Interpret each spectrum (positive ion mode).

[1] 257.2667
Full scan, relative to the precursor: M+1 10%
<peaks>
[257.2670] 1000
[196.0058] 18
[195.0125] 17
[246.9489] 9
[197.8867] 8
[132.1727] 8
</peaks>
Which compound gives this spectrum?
Unassigned. tR 525 s. CE 21.

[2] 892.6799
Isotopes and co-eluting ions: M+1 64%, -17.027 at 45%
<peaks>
[184.0733] 1000 C5H15NO4P+
[892.6789] 854 precursor
[102.1279] 26
</peaks>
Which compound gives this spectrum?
PC 44:5, C52H94NO8P, [M+H]+; phosphatidylcholine by its class-specific fragments. Only the total of carbons and double bonds is known. tR 525 s. CE 21.

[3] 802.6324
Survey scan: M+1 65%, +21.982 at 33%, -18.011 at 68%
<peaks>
[661.6124] 1000 C43H81O4+
[802.6271] 554 precursor
[184.0734] 279 C5H15NO4P+
[413.2658] 165 C19H42O7P+
[662.6176] 45
[185.0767] 36
[95.0856] 30
[265.2525] 26
</peaks>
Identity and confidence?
The ion is C45H89NO8P+. Class: Glycerophospholipids. Confidence 0.99. tR 527 s. CE 21.

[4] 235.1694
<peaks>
[235.1691] 1000 precursor
[179.1067] 32 C11H15O2+
[57.0698] 13 C4H9+
[167.9355] 11
[141.8197] 11
[144.9363] 9
</peaks>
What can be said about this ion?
The ion is C15H23O2+. Confidence 0.97. tR 529 s. CE 21.
Structure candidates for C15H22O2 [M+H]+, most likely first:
  3,5-Di-tert-butylsalicylaldehyde, CC(C)(C)c1cc(C=O)c(O)c(C(C)(C)C)c1, p=14%
  3,5-Ditert-butyl-4-hydroxybenzaldehyde, CC(C)(C)c1cc(C=O)cc(C(C)(C)C)c1O, p=6%
  something else, p=80%

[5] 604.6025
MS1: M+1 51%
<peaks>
[604.6020] 1000 precursor
[264.2685] 864 C18H34N+
[282.2791] 141 C18H36NO+
[252.2686] 84 C17H34N+
[586.5918] 63 C40H76NO+
[236.2373] 35 C16H30N+
[265.2719] 26
[574.5922] 25
[340.3573] 19
</peaks>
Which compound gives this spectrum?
The ion is C40H78NO2+. Class: Sphingolipids. Confidence 1.00. tR 530 s. CE 21.

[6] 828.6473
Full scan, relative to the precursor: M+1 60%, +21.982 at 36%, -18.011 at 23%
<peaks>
[687.6284] 1000 C45H83O4+
[828.6473] 562 precursor
[184.0734] 194 C5H15NO4P+
[688.6327] 54
[349.3464] 29
[810.7106] 23
[265.2527] 20
</peaks>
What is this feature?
The ion is C47H91NO8P+. Class: Glycerophospholipids. Confidence 1.00. tR 530 s. CE 21.

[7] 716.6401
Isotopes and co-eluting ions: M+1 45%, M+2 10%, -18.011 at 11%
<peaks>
[681.6019] 1000 C42H81O6+
[341.3050] 558 C21H41O3+
[415.3429] 136 C24H47O5+
[184.0730] 105 C9H12O4+•
[607.5665] 68 C39H75O4+
[354.8409] 57
[249.0221] 50
[292.1978] 49
</peaks>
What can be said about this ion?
The ion is C42H86NO7+. Confidence 0.99. tR 531 s. CE 21.

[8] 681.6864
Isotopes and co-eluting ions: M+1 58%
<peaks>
[341.3049] 1000 C21H41O3+
[88.1120] 271 C5H14N+
[95.0854] 189 C7H11+
[397.3307] 153
[604.6016] 142 C40H78NO2+
[109.1012] 137 C8H13+
[267.2677] 102 C18H35O+
[83.0853] 91 C6H11+
[264.2683] 90 C18H34N+
[85.1011] 89 C6H13+
[341.2802] 84
[113.0594] 80 C6H9O2+
[97.1011] 57 C7H13+
[257.2638] 55
[123.1166] 54 C9H15+
[111.1162] 53 C8H15+
[511.0714] 53
[597.3169] 50
</peaks>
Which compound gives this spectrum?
Formula C43H88N2O3 ([M+H]+), rings plus double bonds: 1. No structure assigned. tR 531 s. CE 21.

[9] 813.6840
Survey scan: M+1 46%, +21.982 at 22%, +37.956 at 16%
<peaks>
[184.0732] 1000 C5H15NO4P+
[813.6865] 596 precursor
[207.9980] 27
</peaks>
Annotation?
sphingomyelin; SM 42:2;O2; C47H93N2O6P; [M+H]+. Only the total of carbons and double bonds is known. tR 532 s. CE 21.

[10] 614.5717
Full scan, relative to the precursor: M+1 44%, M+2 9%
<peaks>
[579.5341] 1000 C37H71O4+
[313.2735] 505 C19H37O3+
[341.3048] 500 C21H41O3+
[265.2719] 274
[264.2685] 177 C18H34N+
[266.2755] 95
[580.5402] 34
</peaks>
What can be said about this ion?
Lipid: DG 16:0_18:0 (C37H72O5, [M+NH4]+). The spectrum gives chain length, not branching or attachment site. tR 534 s. CE 21.

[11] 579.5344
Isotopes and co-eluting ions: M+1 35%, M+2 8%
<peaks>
[579.5340] 1000 precursor
[71.0855] 46 C5H11+
[95.0855] 41 C7H11+
[85.1012] 34 C6H13+
[81.0699] 27 C6H9+
[109.1011] 27 C8H13+
[97.1012] 23 C7H13+
[239.2369] 22 C16H31O+
[83.0855] 21 C6H11+
[123.1167] 16 C9H15+
[267.2683] 11 C18H35O+
[69.0698] 11 C5H9+
[137.1325] 11 C10H17+
[111.1166] 10 C8H15+
[67.0542] 10 C5H7+
</peaks>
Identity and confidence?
The ion is C37H71O4+. Confidence 1.00. tR 534 s. CE 21.

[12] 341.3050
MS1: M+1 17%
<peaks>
[341.3049] 1000 precursor
[71.0854] 43 C5H11+
[57.0699] 40 C4H9+
[85.1011] 29 C6H13+
[95.0855] 18 C7H11+
[109.1012] 15 C8H13+
[267.2681] 14 C18H35O+
[57.0335] 12 C3H5O+
[83.0855] 12 C6H11+
[81.0697] 12 C6H9+
[204.8523] 11
[69.9223] 11
[285.2783] 11 C18H37O2+
[181.0621] 10
[76.9718] 10
[108.8768] 9
[190.1355] 8
</peaks>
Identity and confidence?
The ion is C21H41O3+. Class: Glycerolipids. Confidence 1.00. Possibly an in-source product of scan 10. tR 537 s. CE 21.

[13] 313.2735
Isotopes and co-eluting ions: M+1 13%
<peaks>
[313.2736] 1000 precursor
[57.0699] 35 C4H9+
[71.0855] 29 C5H11+
[95.0854] 25 C7H11+
[257.2468] 25 C16H33O2+
[109.1010] 23 C8H13+
[85.1010] 19 C6H13+
[123.1167] 13 C9H15+
[219.9839] 12
[163.0339] 12
</peaks>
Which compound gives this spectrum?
The ion is C19H37O3+. Class: Glycerolipids. Confidence 1.00. tR 537 s. CE 21.

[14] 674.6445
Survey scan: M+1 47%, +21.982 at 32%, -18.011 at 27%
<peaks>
[656.6334] 1000 C44H82NO2+
[262.2528] 609 C18H32N+
[264.2685] 350 C18H34N+
[674.6431] 115 precursor
[280.2636] 107 C18H34NO+
[638.6217] 72 C44H80NO+
[250.2529] 39
[657.6353] 36
[282.2789] 35
[626.6229] 29
[252.2681] 21
</peaks>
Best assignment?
Cer 44:3;O2, C44H83NO3, [M+H]+; ceramide by its class-specific fragments. tR 540 s. CE 21.

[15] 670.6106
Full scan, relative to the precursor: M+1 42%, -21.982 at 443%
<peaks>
[670.6106] 1000 precursor
[481.4241] 26
[74.0965] 22 C4H12N+
[652.6520] 21
[509.4557] 13
[102.1279] 9 C6H16N+
[424.4595] 8
[427.4849] 7
</peaks>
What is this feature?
[M+Na]+ of Cer 42:2;O2, C42H81NO3. This ion alone may not settle the call. Confidence 0.92. tR 541 s. CE 21.

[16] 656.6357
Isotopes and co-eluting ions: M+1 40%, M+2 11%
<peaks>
[656.6334] 1000 precursor
[262.2529] 489 C18H32N+
[264.2686] 289 C18H34N+
[280.2634] 85 C18H34NO+
[638.6223] 60 C44H80NO+
[250.2529] 38 C17H32N+
[282.2788] 37 C18H36NO+
[290.2842] 28 C20H36N+
[252.2683] 27 C17H34N+
[626.6226] 16
[263.2565] 11
</peaks>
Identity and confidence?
The ion is C44H82NO2+. Confidence 0.98. tR 542 s. CE 21.

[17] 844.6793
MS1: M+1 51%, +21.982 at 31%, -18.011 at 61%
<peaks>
[184.0732] 1000 C5H15NO4P+
[844.6769] 772 precursor
[659.5953] 77 C43H79O4+
[185.0762] 30
</peaks>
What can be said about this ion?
PC 40:1, C48H94NO8P, [M+H]+; phosphatidylcholine by its class-specific fragments. Sum composition; the individual chains are not resolved. tR 542 s. CE 21.

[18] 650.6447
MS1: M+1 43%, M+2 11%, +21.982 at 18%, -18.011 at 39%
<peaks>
[632.6334] 1000 C42H82NO2+
[650.6440] 918 precursor
[284.2946] 176 C18H38NO+
[266.2843] 72 C18H36N+
[302.3053] 52 C18H40NO2+
[614.6227] 52 C42H80NO+
[633.6368] 41
</peaks>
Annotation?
The ion is C42H84NO3+. Class: Sphingolipids. Confidence 1.00. tR 543 s. CE 21.

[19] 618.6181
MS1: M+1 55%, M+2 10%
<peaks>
[618.6179] 1000 precursor
[264.2686] 589 C18H34N+
[250.2529] 289 C17H32N+
[282.2790] 92 C18H36NO+
[600.6069] 65 C41H78NO+
[252.2684] 48 C17H34N+
[268.2634] 40 C17H34NO+
[588.6080] 26 C40H78NO+
[238.2530] 25 C16H32N+
[354.3744] 15
[278.2849] 12
</peaks>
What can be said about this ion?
The ion is C41H80NO2+. Class: Sphingolipids. Confidence 1.00. tR 544 s. CE 21.

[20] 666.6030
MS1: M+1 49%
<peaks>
[102.1277] 1000
[631.5654] 527 C41H75O4+
[365.3050] 408 C23H41O3+
[341.3050] 403 C21H41O3+
[565.5663] 178
[666.5930] 132
[339.2895] 126 C21H39O3+
[367.3202] 107 C23H43O3+
[554.3384] 79
[610.4013] 63
[311.2942] 52 C20H39O2+
[497.2713] 51
[553.3376] 44
[593.5959] 44
[291.9389] 34
[171.8515] 33
[299.3050] 32
[520.6802] 31
</peaks>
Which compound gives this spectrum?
The ion is C41H80NO5+. Class: Glycerolipids. Confidence 1.00. tR 547 s. CE 21.

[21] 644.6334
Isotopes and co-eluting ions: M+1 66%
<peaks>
[644.6340] 1000 precursor
[264.2687] 653 C18H34N+
[282.2792] 102 C18H36NO+
[278.2845] 67 C19H36N+
[626.6223] 65 C43H80NO+
[250.2529] 56 C17H32N+
[252.2688] 55 C17H34N+
[262.2533] 26
[614.6237] 22
[296.2954] 15
[265.2721] 14
</peaks>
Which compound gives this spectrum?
The ion is C43H82NO2+. Class: Sphingolipids. Confidence 0.99. tR 548 s. CE 21.

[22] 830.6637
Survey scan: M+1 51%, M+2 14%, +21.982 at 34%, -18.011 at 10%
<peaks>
[689.6437] 1000 C45H85O4+
[830.6614] 521 precursor
[184.0734] 117 C5H15NO4P+
[690.6472] 41
[308.2949] 21
[95.0857] 21
</peaks>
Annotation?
The ion is C47H93NO8P+. Confidence 0.99. tR 552 s. CE 21.

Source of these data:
Sample origin: Homo sapiens; human cytomegalovirus
MS platform: Thermo Orbitrap Exploris 240
Study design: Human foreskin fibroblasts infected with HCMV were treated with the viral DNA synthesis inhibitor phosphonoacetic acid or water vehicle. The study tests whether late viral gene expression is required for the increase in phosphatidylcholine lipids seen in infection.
Treatment: HCMV infection with vehicle (water)
Material: cultured primary fibroblast cells
Time: 72 hours post infection
Strain: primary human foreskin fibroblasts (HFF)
Method: positive mode, reversed phase C18
Project: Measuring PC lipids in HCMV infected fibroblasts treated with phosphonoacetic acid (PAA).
